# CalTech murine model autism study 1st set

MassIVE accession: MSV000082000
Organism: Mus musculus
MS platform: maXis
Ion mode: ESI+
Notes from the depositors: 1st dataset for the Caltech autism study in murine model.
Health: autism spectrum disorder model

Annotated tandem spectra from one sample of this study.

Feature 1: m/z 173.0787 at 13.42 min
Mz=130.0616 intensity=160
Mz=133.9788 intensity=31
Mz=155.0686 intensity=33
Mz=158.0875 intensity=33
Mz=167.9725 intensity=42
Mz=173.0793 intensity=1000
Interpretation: Unassigned.

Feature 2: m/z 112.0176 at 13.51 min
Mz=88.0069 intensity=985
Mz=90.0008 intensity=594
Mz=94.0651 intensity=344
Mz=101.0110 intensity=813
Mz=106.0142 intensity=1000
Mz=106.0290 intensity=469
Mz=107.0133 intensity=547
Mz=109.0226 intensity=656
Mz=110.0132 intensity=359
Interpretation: No confident match or formula.

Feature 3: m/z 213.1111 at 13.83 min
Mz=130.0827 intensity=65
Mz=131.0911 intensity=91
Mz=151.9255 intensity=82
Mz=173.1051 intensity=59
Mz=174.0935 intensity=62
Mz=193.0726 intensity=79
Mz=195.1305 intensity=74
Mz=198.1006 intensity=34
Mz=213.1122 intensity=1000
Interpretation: Not annotated.

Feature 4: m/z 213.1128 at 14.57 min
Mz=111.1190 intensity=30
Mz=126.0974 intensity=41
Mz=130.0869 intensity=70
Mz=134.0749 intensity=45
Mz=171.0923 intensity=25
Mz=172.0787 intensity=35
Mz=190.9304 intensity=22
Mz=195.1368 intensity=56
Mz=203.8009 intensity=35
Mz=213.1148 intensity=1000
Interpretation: Unknown.

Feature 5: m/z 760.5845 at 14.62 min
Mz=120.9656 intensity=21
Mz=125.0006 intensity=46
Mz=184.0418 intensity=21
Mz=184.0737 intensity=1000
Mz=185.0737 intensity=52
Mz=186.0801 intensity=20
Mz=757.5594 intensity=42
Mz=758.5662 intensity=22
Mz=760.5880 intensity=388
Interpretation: Level 3: PC 34:1 | C42H82NO8P | [M+H]+.

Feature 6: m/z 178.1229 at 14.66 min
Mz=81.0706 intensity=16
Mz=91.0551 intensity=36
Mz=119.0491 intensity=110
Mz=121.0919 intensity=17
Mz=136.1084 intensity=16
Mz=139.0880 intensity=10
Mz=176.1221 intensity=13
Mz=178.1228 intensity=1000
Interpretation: The ion is C11H16NO+.
Possible structures for C11H16NO [M]+ (probability): 20% (2-formylphenyl)methyl-trimethylazanium, C[N+](C)(C)Cc1ccccc1C=O | 17% trimethyl(phenacyl)azanium, C[N+](C)(C)CC(=O)c1ccccc1 | 11% trimethyl-(4-methylbenzoyl)azanium, Cc1ccc(C(=O)[N+](C)(C)C)cc1 | 52% not listed

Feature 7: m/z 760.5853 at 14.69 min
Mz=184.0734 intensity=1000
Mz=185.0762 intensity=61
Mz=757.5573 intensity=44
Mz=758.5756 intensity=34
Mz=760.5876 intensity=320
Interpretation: PC 34:1, C42H82NO8P, [M+H]+; phosphatidylcholine by its class-specific fragments.
